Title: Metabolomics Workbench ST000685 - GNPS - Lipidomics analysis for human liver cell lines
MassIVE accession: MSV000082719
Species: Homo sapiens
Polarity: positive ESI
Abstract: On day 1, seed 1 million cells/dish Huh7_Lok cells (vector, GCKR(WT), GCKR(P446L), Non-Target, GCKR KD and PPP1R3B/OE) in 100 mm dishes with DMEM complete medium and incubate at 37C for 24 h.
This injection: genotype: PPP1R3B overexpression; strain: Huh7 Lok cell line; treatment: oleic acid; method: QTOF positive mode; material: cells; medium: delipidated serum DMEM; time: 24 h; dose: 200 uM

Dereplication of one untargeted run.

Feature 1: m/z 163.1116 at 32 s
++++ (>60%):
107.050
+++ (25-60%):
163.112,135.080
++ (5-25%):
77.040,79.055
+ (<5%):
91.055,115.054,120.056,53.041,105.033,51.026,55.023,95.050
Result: Main product ions: 135.080 C9H11O+, 107.050 C7H7O+, 79.055 C6H7+, 77.040 C6H5+. Ion formula C11H15O+; adduct and structure open. Estimated probability 0.91.

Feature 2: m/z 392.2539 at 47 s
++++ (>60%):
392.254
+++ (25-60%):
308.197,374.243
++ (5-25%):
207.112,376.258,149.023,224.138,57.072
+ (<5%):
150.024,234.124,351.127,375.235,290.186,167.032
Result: Fragments: 374.243 C21H32N3O3+, 308.197 C16H26N3O3+. C21H34N3O4+; most likely C21H33N3O4 as [M+H]+. No structure assigned. Class: Benzene and substituted derivatives. Estimated probability 0.95.
Structure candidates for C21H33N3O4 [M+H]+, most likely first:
  CC(C)(C)C(=O)Nc1cc(NC(=O)C(C)(C)C)c(O)c(NC(=O)C(C)(C)C)c1 (in silico) 4%
  CC(C)CC(=O)Nc1cc(NC(=O)CC(C)C)c(O)c(NC(=O)CC(C)C)c1 (in silico) 4%
  CCCCC(=O)Nc1cc(NC(=O)CCCC)c(O)c(NC(=O)CCCC)c1 (in silico) 3%
  none of these 89%

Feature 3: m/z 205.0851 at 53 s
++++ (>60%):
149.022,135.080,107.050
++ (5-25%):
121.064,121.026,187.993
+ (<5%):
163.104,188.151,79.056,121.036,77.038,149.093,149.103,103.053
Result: Main product ions: 149.022 C8H5O3+, 135.080 C9H11O+, 121.064 C8H9O+, 107.050 C7H7O+. Ion formula C12H13O3+; adduct and structure open. Estimated probability 0.94.
Structure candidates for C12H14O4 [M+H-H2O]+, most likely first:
  Monobutyl phthalate, CCCCOC(=O)c1ccccc1C(=O)O 7%
  Diethyl phthalate, CCOC(=O)c1ccccc1C(=O)OCC 5%
  none of these 88%

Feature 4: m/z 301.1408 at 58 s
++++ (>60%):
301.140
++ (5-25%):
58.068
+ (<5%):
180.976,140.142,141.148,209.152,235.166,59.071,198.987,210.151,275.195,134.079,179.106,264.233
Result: No confident match or formula.

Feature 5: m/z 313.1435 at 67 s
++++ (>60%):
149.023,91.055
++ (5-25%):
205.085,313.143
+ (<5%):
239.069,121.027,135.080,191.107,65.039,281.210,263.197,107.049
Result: Fragments: 149.023 C8H5O3+, 91.055 C7H7+. Ion formula C19H21O4+; adduct and structure open. Class: Benzene and substituted derivatives. Estimated probability 1.00.

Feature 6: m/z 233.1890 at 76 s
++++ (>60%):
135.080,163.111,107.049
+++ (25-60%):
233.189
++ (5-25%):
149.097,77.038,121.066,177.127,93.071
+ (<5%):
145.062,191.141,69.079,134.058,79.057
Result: Peaks explained: 163.111 C11H15O+, 135.080 C9H11O+, 107.049 C7H7O+, 77.038 C6H5+. Ion formula C16H25O+; adduct and structure open. Estimated probability 0.99.

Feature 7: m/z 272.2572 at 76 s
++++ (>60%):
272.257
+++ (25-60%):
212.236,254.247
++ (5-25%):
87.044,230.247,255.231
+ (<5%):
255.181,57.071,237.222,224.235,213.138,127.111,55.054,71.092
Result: C16H34NO2+; most likely C16H33NO2 as [M+H]+. No structure assigned. Estimated probability 0.94.
Structure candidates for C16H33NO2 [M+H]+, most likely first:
  CCCCCCCCCCCCNCCOC(C)=O (in silico) 13%
  none of these 87%

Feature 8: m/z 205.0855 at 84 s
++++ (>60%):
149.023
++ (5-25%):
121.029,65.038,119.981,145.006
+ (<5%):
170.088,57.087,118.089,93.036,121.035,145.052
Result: Assigned ions: 149.023 C8H5O3+, 121.029 C7H5O2+, 65.038 C5H5+. Ion formula C12H13O3+; adduct and structure open. Class: Benzene and substituted derivatives. Estimated probability 1.00.

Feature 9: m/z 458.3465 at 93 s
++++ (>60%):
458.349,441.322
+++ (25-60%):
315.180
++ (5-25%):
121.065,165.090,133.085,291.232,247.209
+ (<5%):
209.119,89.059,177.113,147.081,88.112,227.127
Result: Peaks explained: 441.322 C25H45O6+, 315.180 C16H27O6+, 165.090 C10H13O2+, 121.065 C8H9O+. C25H48NO6+; most likely C25H44O6 as [M+NH4]+. No structure assigned. Class: Benzene and substituted derivatives. Estimated probability 0.99.
Structure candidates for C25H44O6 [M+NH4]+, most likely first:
  CCCCCCC(C)(C)c1ccc(OCCOCCOCCOCCOCCO)cc1 50%
  CCCCCCCCCc1ccc(OCCOCCOCCOCCOCCO)cc1 6%
  CCC(C)CCC(CC)c1ccc(OCCOCCOCCOCCOCCO)cc1 4%
  CCCCCC(C)(CC)c1ccc(OCCOCCOCCOCCOCCO)cc1 4%
  none of these 36%

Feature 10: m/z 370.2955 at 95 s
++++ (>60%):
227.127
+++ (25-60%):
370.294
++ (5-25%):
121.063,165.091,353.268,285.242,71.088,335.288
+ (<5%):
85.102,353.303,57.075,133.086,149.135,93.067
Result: C21H40NO4+; most likely C21H36O4 as [M+NH4]+. No structure assigned. Estimated probability 0.98.
Structure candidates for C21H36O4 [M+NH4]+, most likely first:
  CCCCCCC(C)(C)c1ccc(OCCOCCOCCO)cc1 43%
  2-[2-[2-(4-nonylphenoxy)ethoxy]ethoxy]ethanol, CCCCCCCCCc1ccc(OCCOCCOCCO)cc1 3%
  none of these 54%

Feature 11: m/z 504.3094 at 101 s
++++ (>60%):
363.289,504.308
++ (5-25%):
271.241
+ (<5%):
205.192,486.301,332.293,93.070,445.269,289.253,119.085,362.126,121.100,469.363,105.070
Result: Peaks explained: 363.289 C23H39O3+, 271.241 C20H31+. LPE 20:3, C25H46NO7P, [M+H]+; lysophosphatidylethanolamine by its class-specific fragments. Double-bond position and branching are not determined.

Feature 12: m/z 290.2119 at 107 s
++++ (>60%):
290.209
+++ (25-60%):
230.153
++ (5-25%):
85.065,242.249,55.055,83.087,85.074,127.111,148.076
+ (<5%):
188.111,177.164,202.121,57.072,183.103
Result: Assigned ions: 230.153 C15H20NO+, 177.164 C13H21+, 148.076 C9H10NO+, 127.111 C8H15O+, 85.065 C5H9O+, 55.055 C4H7+. Ion formula C18H28NO2+; adduct and structure open. Estimated probability 0.98.

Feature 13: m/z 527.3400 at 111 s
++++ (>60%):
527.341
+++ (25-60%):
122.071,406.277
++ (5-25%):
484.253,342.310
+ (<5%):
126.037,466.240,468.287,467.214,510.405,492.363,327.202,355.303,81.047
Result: Peaks explained: 406.277 C24H40NO2S+, 342.310 C19H40N3O2+, 126.037 C6H8NS+, 122.071 C6H8N3+. C30H47N4O2S+; most likely C30H47N4O2S as [M]+. No structure assigned. Class: Diazines. Estimated probability 0.91.
Structure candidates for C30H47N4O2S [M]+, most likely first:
  CCCCCC=CCC=CCCCCCCCC(=O)OCCc1sc[n+](Cc2cnc(C)nc2N)c1C (in silico) 13%
  CCCCCC=CCC=CCCCCCCCC(=O)Nc1nc(C)ncc1C[n+]1csc(CCO)c1C (in silico) 6%
  none of these 81%

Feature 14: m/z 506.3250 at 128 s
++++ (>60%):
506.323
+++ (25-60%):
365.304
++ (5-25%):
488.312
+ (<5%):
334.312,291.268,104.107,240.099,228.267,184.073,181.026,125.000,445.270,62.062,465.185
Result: Main product ions: 488.312 C25H47NO6P+, 365.304 C23H41O3+, 334.312 C22H40NO+. Fragments are those of a lysophosphatidylethanolamine. Mass fits LPE 20:2, C25H48NO7P, as [M+H]+.

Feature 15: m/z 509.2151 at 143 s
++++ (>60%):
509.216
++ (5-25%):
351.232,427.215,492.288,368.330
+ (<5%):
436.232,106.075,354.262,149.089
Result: Unassigned.

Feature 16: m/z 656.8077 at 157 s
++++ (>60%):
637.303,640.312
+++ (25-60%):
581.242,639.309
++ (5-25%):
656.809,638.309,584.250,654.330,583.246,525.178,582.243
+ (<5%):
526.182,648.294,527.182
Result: Not annotated.

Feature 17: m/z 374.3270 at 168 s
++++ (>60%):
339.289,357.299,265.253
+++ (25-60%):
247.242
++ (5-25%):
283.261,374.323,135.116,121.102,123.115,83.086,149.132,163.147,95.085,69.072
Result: Assigned ions: 357.299 C21H41O4+, 339.289 C21H39O3+, 265.253 C18H33O+, 247.242 C18H31+. Ion formula C21H44NO4+; adduct and structure open. Class: Glycerolipids. Estimated probability 1.00.

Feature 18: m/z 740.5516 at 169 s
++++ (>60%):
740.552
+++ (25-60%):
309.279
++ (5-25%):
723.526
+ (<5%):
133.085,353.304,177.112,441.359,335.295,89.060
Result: Main product ions: 723.526 C38H75O12+, 309.279 C20H37O2+. C38H78NO12+; most likely C38H74O12 as [M+NH4]+. No structure assigned. Class: Fatty Acyls. Estimated probability 0.97.
Structure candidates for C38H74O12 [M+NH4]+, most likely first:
  CCCCCCCCC=CCCCCCCCC(=O)OCCOCCOCCOCCOCCOCCOCCOCCOCCOCCO (in silico) 19%
  none of these 81%

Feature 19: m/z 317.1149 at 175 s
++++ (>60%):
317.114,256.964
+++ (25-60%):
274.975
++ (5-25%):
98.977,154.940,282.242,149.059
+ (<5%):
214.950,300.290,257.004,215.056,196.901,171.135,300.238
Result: Unassigned.

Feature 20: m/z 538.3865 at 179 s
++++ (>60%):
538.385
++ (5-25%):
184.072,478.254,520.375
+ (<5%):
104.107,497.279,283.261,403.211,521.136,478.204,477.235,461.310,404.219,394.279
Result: Fragments: 520.375 C27H55NO6P+, 283.261 C18H35O2+, 184.072 C5H15NO4P+, 104.107 C5H14NO+. [M+H]+ of LPC 19:0, C27H56NO7P (rule-based lipid annotation).

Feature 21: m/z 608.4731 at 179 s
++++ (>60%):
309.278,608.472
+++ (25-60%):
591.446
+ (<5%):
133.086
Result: Fragment formulas: 591.446 C32H63O9+, 309.278 C20H37O2+. C32H66NO9+; most likely C32H62O9 as [M+NH4]+. No structure assigned. Class: Fatty Acyls. Estimated probability 1.00.
Structure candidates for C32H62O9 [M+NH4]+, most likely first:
  CCCCCCCCC=CCCCCCCCC(=O)OCCOCCOCCOCCOCCOCCOCCO (in silico) 16%
  none of these 84%

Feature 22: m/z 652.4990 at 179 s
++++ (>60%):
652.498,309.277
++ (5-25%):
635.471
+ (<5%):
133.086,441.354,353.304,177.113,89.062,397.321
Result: Fragments: 635.471 C34H67O10+, 309.277 C20H37O2+. C34H70NO10+; most likely C34H66O10 as [M+NH4]+. No structure assigned. Estimated probability 0.99.
Structure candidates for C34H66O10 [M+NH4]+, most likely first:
  CCCCCCCCC=CCCCCCCCC(=O)OCCOCCOCCOCCOCCOCCOCCOCCO 46%
  none of these 54%

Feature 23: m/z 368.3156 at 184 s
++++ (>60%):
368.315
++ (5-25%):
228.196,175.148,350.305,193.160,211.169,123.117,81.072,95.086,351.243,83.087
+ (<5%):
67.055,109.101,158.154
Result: Fragments: 350.305 C22H40NO2+, 228.196 C13H26NO2+, 175.148 C13H19+. Ion formula C22H42NO3+; adduct and structure open. Estimated probability 0.98.

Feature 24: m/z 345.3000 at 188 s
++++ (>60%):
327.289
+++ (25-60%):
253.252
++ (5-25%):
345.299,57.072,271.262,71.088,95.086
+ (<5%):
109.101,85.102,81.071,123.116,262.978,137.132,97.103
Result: Peaks explained: 327.289 C20H39O3+, 271.262 C17H35O2+, 253.252 C17H33O+, 109.101 C8H13+, 95.086 C7H11+, 85.102 C6H13+. Ion formula C20H41O4+; adduct and structure open. Class: Glycerolipids. Estimated probability 1.00.

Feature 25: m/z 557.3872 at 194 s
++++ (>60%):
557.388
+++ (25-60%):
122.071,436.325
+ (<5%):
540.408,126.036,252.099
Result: Peaks explained: 436.325 C26H46NO2S+, 122.071 C6H8N3+. C32H53N4O2S+; most likely C32H53N4O2S as [M]+. No structure assigned. Class: Diazines. Estimated probability 0.95.
Structure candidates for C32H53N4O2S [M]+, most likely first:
  CCCCCCCCC=CCCCCCCCCCC(=O)OCCc1sc[n+](Cc2cnc(C)nc2N)c1C (in silico) 12%
  CCCCCCCCC=CCCCCCCCCCC(=O)Nc1nc(C)ncc1C[n+]1csc(CCO)c1C (in silico) 8%
  none of these 80%

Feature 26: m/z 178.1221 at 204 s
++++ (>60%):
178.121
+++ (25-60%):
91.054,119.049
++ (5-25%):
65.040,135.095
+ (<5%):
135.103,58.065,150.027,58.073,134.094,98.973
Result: Main product ions: 119.049 C8H7O+, 91.054 C7H7+. Ion formula C11H16NO+; adduct and structure open. Estimated probability 0.99.
Structure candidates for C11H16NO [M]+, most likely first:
  trimethyl(phenacyl)azanium, C[N+](C)(C)CC(=O)c1ccccc1 24%
  (2-formylphenyl)methyl-trimethylazanium, C[N+](C)(C)Cc1ccccc1C=O 12%
  (4-formylphenyl)methyl-trimethylazanium, C[N+](C)(C)Cc1ccc(C=O)cc1 5%
  trimethyl-(4-methylbenzoyl)azanium, Cc1ccc(C(=O)[N+](C)(C)C)cc1 5%
  (3-formylphenyl)methyl-trimethylazanium, C[N+](C)(C)Cc1cccc(C=O)c1 3%
  none of these 51%

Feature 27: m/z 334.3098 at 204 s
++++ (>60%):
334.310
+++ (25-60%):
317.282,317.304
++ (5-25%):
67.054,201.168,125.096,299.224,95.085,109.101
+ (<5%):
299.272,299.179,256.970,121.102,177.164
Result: Fragments: 317.282 C22H37O+, 299.272 C22H35+, 125.096 C8H13O+, 109.101 C8H13+, 95.085 C7H11+, 67.054 C5H7+. Ion formula C22H40NO+; adduct and structure open. Estimated probability 0.94.

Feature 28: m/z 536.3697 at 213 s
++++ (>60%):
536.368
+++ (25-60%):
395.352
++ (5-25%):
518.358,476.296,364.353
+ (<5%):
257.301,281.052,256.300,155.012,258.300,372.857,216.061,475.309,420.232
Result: Peaks explained: 518.358 C27H53NO6P+, 395.352 C25H47O3+, 256.300 C17H38N+. Fragments are those of a lysophosphatidylethanolamine. Mass fits LPE 22:1, C27H54NO7P, as [M+H]+.

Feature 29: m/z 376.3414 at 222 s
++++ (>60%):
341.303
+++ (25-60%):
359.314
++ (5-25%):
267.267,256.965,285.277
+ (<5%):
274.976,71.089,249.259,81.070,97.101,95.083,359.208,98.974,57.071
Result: Main product ions: 359.314 C21H43O4+, 341.303 C21H41O3+, 285.277 C18H37O2+, 267.267 C18H35O+. C21H46NO4+; most likely C21H42O4 as [M+NH4]+. No structure assigned. Class: Glycerolipids. Estimated probability 0.99.

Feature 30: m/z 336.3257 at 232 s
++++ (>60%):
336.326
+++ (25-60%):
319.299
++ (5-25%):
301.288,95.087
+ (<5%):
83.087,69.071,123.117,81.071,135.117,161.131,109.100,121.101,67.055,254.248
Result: Main product ions: 319.299 C22H39O+, 301.288 C22H37+, 123.117 C9H15+. Ion formula C22H42NO+; adduct and structure open. Estimated probability 0.99.

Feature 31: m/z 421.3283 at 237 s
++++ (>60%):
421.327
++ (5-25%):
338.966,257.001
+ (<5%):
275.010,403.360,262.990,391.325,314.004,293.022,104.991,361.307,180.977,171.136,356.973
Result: Unassigned.

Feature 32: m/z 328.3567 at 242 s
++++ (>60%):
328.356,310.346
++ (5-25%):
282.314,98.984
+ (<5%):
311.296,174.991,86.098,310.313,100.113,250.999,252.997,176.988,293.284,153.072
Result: Fragments: 310.346 C21H44N+, 282.314 C19H40N+, 100.113 C6H14N+. C21H46NO+; most likely C21H45NO as [M+H]+. No structure assigned. Estimated probability 0.99.

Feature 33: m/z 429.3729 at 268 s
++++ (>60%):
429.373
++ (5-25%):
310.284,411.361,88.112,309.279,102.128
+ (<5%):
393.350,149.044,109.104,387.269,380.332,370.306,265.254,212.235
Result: Fragments: 411.361 C29H47O+, 393.350 C29H45+, 309.279 C20H37O2+. Ion formula C29H49O2+; adduct and structure open. Estimated probability 0.92.
